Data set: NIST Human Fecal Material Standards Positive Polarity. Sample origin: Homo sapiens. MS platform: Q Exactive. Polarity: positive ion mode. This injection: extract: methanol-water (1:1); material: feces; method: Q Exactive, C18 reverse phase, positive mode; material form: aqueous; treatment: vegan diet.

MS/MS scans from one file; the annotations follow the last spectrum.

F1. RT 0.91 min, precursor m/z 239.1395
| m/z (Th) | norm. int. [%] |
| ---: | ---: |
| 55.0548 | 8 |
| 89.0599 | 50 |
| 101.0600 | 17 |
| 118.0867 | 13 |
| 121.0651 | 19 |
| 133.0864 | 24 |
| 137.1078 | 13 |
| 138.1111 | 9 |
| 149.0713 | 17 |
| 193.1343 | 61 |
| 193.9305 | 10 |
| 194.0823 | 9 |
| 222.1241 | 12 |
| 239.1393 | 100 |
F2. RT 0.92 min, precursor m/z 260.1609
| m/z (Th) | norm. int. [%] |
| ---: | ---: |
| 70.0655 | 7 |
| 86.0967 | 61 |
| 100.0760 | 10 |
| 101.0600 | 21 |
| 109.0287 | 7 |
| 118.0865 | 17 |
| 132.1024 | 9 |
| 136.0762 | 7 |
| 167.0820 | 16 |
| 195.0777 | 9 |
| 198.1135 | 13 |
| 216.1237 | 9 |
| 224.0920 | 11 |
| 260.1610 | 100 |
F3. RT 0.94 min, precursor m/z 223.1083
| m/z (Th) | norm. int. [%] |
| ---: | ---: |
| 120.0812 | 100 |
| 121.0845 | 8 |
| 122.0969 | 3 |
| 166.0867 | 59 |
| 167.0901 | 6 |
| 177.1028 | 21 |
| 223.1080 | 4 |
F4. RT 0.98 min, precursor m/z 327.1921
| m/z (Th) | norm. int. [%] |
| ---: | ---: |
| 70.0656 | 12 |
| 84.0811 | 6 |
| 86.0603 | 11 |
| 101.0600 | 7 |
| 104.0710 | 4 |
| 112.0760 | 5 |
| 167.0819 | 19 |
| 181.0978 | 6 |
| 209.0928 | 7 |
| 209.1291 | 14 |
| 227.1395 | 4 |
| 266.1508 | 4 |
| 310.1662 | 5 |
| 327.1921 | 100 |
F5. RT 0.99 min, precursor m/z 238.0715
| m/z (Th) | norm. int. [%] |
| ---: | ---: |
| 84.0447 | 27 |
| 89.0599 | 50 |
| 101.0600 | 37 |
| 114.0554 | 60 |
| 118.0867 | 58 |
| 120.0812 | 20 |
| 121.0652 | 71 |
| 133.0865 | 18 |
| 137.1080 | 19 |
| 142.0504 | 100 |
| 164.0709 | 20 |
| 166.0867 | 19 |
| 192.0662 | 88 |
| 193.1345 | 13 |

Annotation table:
F1 (239.1395): Composition C12H19N2O3+; not identified further.
Peak formulas, by exact mass: 55.0548 = C4H7+; 101.0600 = C5H9O2+; 118.0867 = C5H12NO2+; 121.0651 = C8H9O+; 137.1078 = C8H13N2+; 149.0713 = C8H9N2O+ loss of C4H10O2; 193.1343 = C11H17N2O+ loss of CH2O2; 194.0823 = C10H12NO3+ loss of C2H7N; 239.1393 = C12H19N2O3+ precursor
F2 (260.1609): Ion formula probably C11H22N3O4+. Class: Carboxylic acids and derivatives.
Peak formulas, by exact mass: 70.0655 = C4H8N+; 86.0967 = C5H12N+; 100.0760 = C5H10NO+; 101.0600 = C5H9O2+; 109.0287 = C6H5O2+; 118.0865 = C5H12NO2+; 132.1024 = C6H14NO2+; 136.0762 = C8H10NO+; 167.0820 = C8H11N2O2+ loss of C3H11NO2; 198.1135 = C10H16NO3+ loss of CH6N2O; 216.1237 = C10H18NO4+ loss of CH4N2; 260.1610 = C11H22N3O4+ precursor
F3 (223.1083): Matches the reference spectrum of Glycyl-L-phenylalanine. Formula C11H14N2O3, ion [M+H]+, structure NCC(=O)NC(Cc1ccccc1)C(=O)O. Isomers are not excluded. (Organic acids and derivatives / Carboxylic acids and derivatives).
Peak formulas, by exact mass: 120.0812 = C8H10N+ phenylalanine immonium; 166.0867 = C9H12NO2+ (piece *NC(Cc1ccccc1)C(=O)O); 177.1028 = C10H13N2O+ loss of CH2O2; 223.1080 = C11H15N2O3+ precursor
F4 (327.1921): Ion C16H27N2O5+, likely [M+H]+ of C16H26N2O5; structure open.
Peak formulas, by exact mass: 70.0656 = C4H8N+; 84.0811 = C5H10N+; 86.0603 = C4H8NO+; 101.0600 = C5H9O2+; 104.0710 = C4H10NO2+; 112.0760 = C6H10NO+; 167.0819 = C8H11N2O2+; 181.0978 = C9H13N2O2+; 209.0928 = C10H13N2O3+; 209.1291 = C11H17N2O2+; 227.1395 = C11H19N2O3+; 310.1662 = C16H24NO5+ loss of NH3; 327.1921 = C16H27N2O5+ precursor
Possible structures for C16H26N2O5 [M+H]+ (probability): CC(C)(C)OC(=O)N1CCCC(C(=O)N2CCCC2C(=O)O)C1 0.43; none of these 0.57
F5 (238.0715): Composition C11H12NO5+; not identified further. Class: Carboxylic acids and derivatives.
Peak formulas, by exact mass: 84.0447 = C4H6NO+; 101.0600 = C5H9O2+; 114.0554 = C5H8NO2+; 120.0812 = C8H10N+; 121.0652 = C8H9O+; 142.0504 = C6H8NO3+ loss of C5H4O2; 164.0709 = C9H10NO2+ loss of C2H2O3; 166.0867 = C9H12NO2+ loss of C2O3; 192.0662 = C10H10NO3+ loss of CH2O2
